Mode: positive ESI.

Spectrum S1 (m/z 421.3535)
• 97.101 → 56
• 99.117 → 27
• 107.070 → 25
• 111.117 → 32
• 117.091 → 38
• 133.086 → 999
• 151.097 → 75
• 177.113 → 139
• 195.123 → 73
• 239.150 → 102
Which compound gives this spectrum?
Level 3: related to the [M+H]+ ion of Laureth-5, CCCCCCCCCCCCOCCOCCOCCOCCOCCO, with +CH2 (+14.0157 Da). That gives C23H48O6 ([M+H]+). The formula is firmer than the structure. Elutes at 8.4 min.
Peaks: 97.101 C7H13+ | 99.117 C7H15+ | 111.117 C8H15+ | 117.091 C6H13O2+ | 151.097 C6H15O4+ | 195.123 C8H19O5+ | 239.150 C10H23O6+

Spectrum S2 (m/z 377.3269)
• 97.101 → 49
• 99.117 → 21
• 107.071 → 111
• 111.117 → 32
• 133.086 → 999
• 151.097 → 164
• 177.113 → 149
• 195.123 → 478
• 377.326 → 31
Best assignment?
Ion C21H45O5+, likely [M+H]+ of C21H44O5; structure open. Class: Organooxygen compounds. (p = 0.99). Elutes at 8.6 min.
Possible structures for C21H44O5 [M+H]+ (probability): 2-[2-[2-(2-tridecoxyethoxy)ethoxy]ethoxy]ethanol, CCCCCCCCCCCCCOCCOCCOCCOCCO, p=30% | 2-[2-[2-[2-(11-methyldodecoxy)ethoxy]ethoxy]ethoxy]ethanol, CC(C)CCCCCCCCCCOCCOCCOCCOCCO, p=6% | none of these, p=64%
Peaks: 97.101 C7H13+ | 107.071 C4H11O3+ | 151.097 C6H15O4+ | 195.123 C8H19O5+ | 377.326 C21H45O5+ precursor

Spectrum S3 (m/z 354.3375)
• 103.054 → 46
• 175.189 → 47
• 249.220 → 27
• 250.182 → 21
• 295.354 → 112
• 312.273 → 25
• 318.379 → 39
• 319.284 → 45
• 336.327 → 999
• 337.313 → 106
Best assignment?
Ion formula C22H44NO2+; adduct and structure open. (p = 0.96). Elutes at 8.7 min.
Peaks: 103.054 C8H7+ | 336.327 C22H42NO+

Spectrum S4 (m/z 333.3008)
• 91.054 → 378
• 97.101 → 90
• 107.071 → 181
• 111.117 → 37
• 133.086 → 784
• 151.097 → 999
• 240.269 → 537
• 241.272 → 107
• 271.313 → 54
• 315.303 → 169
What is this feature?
Ion C19H41O4+, likely [M+H]+ of C19H40O4; structure open. Class: Organooxygen compounds. (p = 0.93). Elutes at 8.8 min.
Possible structures for C19H40O4 [M+H]+ (probability): 2-[2-(2-tridecoxyethoxy)ethoxy]ethanol, CCCCCCCCCCCCCOCCOCCOCCO, p=28% | 2-[2-[2-(11-methyldodecoxy)ethoxy]ethoxy]ethanol, CC(C)CCCCCCCCCCOCCOCCOCCO, p=8% | none of these, p=64%
Peaks: 91.054 C7H7+ | 97.101 C7H13+ | 107.071 C4H11O3+ | 151.097 C6H15O4+

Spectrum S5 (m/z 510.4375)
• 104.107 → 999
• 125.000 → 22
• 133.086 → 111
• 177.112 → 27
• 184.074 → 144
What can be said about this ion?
Ion formula C27H60NO7+; adduct and structure open. (p = 0.95). Elutes at 10.1 min.

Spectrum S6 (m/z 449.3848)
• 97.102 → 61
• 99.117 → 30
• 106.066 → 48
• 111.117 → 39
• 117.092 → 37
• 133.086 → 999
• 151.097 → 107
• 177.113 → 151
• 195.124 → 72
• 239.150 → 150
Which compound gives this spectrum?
Level 3: related to the [M+H]+ ion of Laureth-5, CCCCCCCCCCCCOCCOCCOCCOCCOCCO, with +C3H6 (+42.0470 Da). That gives C25H52O6 ([M+H]+). The formula is firmer than the structure. Elutes at 10.2 min.
Peaks: 97.102 C7H13+ | 99.117 C7H15+ | 111.117 C8H15+ | 117.092 C6H13O2+ | 151.097 C6H15O4+ | 195.124 C8H19O5+ | 239.150 C10H23O6+

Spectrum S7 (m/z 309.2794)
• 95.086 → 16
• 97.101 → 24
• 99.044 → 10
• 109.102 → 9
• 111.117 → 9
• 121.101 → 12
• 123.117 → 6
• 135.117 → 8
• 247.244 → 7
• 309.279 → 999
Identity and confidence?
Ion formula C20H37O2+; adduct and structure open. (p = 1.00). Elutes at 10.8 min.
Peaks: 95.086 C7H11+ | 97.101 C7H13+ | 99.044 C5H7O2+ | 109.102 C8H13+ | 111.117 C8H15+ | 121.101 C9H13+ | 123.117 C9H15+ | 135.117 C10H15+ | 309.279 C20H37O2+ precursor

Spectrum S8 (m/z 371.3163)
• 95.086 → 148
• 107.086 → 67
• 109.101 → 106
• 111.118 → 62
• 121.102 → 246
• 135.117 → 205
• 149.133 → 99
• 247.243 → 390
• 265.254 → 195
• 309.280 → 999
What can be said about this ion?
Ion C22H43O4+, likely [M+H]+ of C22H42O4; structure open. Class: Fatty Acyls. (p = 0.99). Elutes at 10.8 min.
Possible structures for C22H42O4 [M+H]+ (probability): 2-(2-hydroxyethoxy)ethyl (Z)-octadec-9-enoate, CCCCCCCCC=CCCCCCCCC(=O)OCCOCCO, p=48% | none of these, p=52%
Peaks: 95.086 C7H11+ | 107.086 C8H11+ | 109.101 C8H13+ | 111.118 C8H15+ | 121.102 C9H13+ | 135.117 C10H15+ | 149.133 C11H17+ | 265.254 C18H33O+ | 309.280 C20H37O2+

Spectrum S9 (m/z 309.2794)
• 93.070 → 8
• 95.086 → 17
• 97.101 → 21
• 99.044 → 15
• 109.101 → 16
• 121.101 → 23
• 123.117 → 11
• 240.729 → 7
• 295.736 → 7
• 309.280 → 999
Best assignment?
Ion formula C20H37O2+; adduct and structure open. (p = 1.00). Elutes at 11.2 min.
Peaks: 93.070 C7H9+ | 95.086 C7H11+ | 97.101 C7H13+ | 99.044 C5H7O2+ | 109.101 C8H13+ | 121.101 C9H13+ | 123.117 C9H15+ | 309.280 C20H37O2+ precursor

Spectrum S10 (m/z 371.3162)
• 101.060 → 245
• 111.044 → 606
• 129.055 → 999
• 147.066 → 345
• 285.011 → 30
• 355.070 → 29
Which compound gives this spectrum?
[M+H]+ of Di(2-ethylhexyl) adipate (C22H42O4); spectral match. CCCCC(CC)COC(=O)CCCCC(=O)OCC(CC)CCCC. (Lipids and lipid-like molecules > Fatty Acyls). Elutes at 12.1 min.
Peaks: 101.060 C5H9O2+ | 111.044 C6H7O2+ | 129.055 C6H9O3+ | 147.066 C6H11O4+

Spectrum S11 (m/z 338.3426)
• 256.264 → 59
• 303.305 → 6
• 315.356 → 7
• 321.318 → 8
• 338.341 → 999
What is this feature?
Ion formula C22H44NO+; adduct and structure open. (p = 0.98). Elutes at 12.4 min.
Possible structures for C22H43NO [M+H]+ (probability): N-cyclohexylhexadecanamide, CCCCCCCCCCCCCCCC(=O)NC1CCCCC1, p=21% | none of these, p=79%
Peaks: 256.264 C16H34NO+ | 303.305 C22H39+ | 338.341 C22H44NO+ precursor

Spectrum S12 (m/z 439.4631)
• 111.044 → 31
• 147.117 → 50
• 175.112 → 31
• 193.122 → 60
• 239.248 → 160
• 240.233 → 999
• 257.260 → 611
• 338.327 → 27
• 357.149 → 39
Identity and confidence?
Ion C28H59N2O+, likely [M+H]+ of C28H58N2O; structure open. (p = 0.95). Elutes at 12.6 min.
Peaks: 147.117 C11H15+ | 239.248 C15H31N2+ | 240.233 C15H30NO+ | 257.260 C15H33N2O+

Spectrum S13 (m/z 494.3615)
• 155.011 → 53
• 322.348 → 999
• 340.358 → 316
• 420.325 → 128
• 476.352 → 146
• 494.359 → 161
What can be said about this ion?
[M+H]+ of LPE O-20:1, C25H52NO6P. (p = 0.91). Elutes at 12.6 min.
Peaks: 155.011 C3H8O5P+ | 322.348 C22H44N+ | 340.358 C22H46NO+ | 420.325 C22H47NO4P+ | 476.352 C25H51NO5P+ | 494.359 C25H53NO6P+ precursor

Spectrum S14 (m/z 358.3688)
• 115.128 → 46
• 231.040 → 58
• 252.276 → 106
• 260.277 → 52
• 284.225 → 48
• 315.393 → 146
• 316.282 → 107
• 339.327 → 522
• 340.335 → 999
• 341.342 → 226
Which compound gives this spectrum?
Ion formula C22H48NO2+; adduct and structure open. Class: Fatty Acyls. (p = 0.97). Elutes at 12.8 min.
Possible structures for C22H44O2 [M+NH4]+ (probability): behenic-acid, CCCCCCCCCCCCCCCCCCCCCC(=O)O, p=19% | Butyl stearate, CCCCCCCCCCCCCCCCCC(=O)OCCCC, p=10% | icosan-2-yl acetate, CCCCCCCCCCCCCCCCCCC(C)OC(C)=O, p=5% | none of these, p=66%
Peaks: 341.342 C22H45O2+

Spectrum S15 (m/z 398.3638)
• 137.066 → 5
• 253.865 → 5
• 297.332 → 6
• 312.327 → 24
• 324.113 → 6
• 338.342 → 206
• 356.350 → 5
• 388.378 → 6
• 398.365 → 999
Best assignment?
Ion formula C24H48NO3+; adduct and structure open. Class: Carboxylic acids and derivatives. (p = 1.00). Elutes at 13.0 min.
Peaks: 312.327 C20H42NO+ | 338.342 C22H44NO+ | 398.365 C24H48NO3+ precursor

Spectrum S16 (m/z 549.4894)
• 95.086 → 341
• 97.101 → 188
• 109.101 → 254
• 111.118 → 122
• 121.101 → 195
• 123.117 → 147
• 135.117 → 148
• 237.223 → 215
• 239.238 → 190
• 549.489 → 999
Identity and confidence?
Ion C35H65O4+, likely [M+H-H2O]+ of C35H66O5; structure open. Class: Glycerolipids. (p = 0.90). Elutes at 13.5 min.
Peaks: 95.086 C7H11+ | 97.101 C7H13+ | 109.101 C8H13+ | 111.118 C8H15+ | 121.101 C9H13+ | 123.117 C9H15+ | 135.117 C10H15+ | 237.223 C16H29O+ | 239.238 C16H31O+ | 549.489 C35H65O4+ precursor

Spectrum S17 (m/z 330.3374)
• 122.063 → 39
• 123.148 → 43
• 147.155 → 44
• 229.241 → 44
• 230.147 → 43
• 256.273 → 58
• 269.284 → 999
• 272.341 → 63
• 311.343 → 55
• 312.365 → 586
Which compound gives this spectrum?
Ion formula C20H44NO2+; adduct and structure open. Class: Fatty Acyls. (p = 0.94). Elutes at 13.5 min.
Possible structures for C20H40O2 [M+NH4]+ (probability): eicosanoate, CCCCCCCCCCCCCCCCCCCC(=O)O, p=13% | ethyl stearate, CCCCCCCCCCCCCCCCCC(=O)OCC, p=5% | 12-methyltridecyl hexanoate, CCCCCC(=O)OCCCCCCCCCCCC(C)C, p=4% | Octadecyl acetate, CCCCCCCCCCCCCCCCCCOC(C)=O, p=3% | none of these, p=75%
Peaks: 269.284 C18H37O+

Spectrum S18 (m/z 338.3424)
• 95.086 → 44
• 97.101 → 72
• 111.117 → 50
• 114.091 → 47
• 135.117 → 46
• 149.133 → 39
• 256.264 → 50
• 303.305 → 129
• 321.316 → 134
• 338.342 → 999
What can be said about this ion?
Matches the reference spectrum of FA 22:1 amide: C22H43NO, ion [M+H]+. Compound class: fatty acid amide. Elutes at 13.7 min.
Peaks: 95.086 C7H11+ | 97.101 C7H13+ | 111.117 C8H15+ | 114.091 C6H12NO+ | 135.117 C10H15+ | 149.133 C11H17+ | 303.305 C22H39+ | 321.316 C22H41O+ | 338.342 C22H44NO+ precursor

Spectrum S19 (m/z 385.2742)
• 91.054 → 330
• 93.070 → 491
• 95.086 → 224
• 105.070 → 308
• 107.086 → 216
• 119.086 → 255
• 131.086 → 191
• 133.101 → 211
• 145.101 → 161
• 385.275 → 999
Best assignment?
Ion formula C25H37O3+; adduct and structure open. (p = 1.00). Elutes at 13.7 min.
Peaks: 91.054 C7H7+ | 93.070 C7H9+ | 95.086 C7H11+ | 105.070 C8H9+ | 107.086 C8H11+ | 119.086 C9H11+ | 131.086 C10H11+ | 133.101 C10H13+ | 145.101 C11H13+ | 385.275 C25H37O3+ precursor

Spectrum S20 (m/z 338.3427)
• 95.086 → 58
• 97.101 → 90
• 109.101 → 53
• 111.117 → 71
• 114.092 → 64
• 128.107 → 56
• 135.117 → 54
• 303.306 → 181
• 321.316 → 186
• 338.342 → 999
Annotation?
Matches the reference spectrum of FA 22:1 amide: C22H43NO, ion [M+H]+. Compound class: fatty acid amide. Elutes at 13.9 min.
Peaks: 95.086 C7H11+ | 97.101 C7H13+ | 109.101 C8H13+ | 111.117 C8H15+ | 114.092 C6H12NO+ | 128.107 C7H14NO+ | 135.117 C10H15+ | 303.306 C22H39+ | 321.316 C22H41O+ | 338.342 C22H44NO+ precursor

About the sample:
Organism or sample type: Homo sapiens
MS platform: LTQ Orbitrap Velos
This injection: treatment: viral protein orf9b plasmid; time: 48 h; strain: HEK293T; material: cells
Study: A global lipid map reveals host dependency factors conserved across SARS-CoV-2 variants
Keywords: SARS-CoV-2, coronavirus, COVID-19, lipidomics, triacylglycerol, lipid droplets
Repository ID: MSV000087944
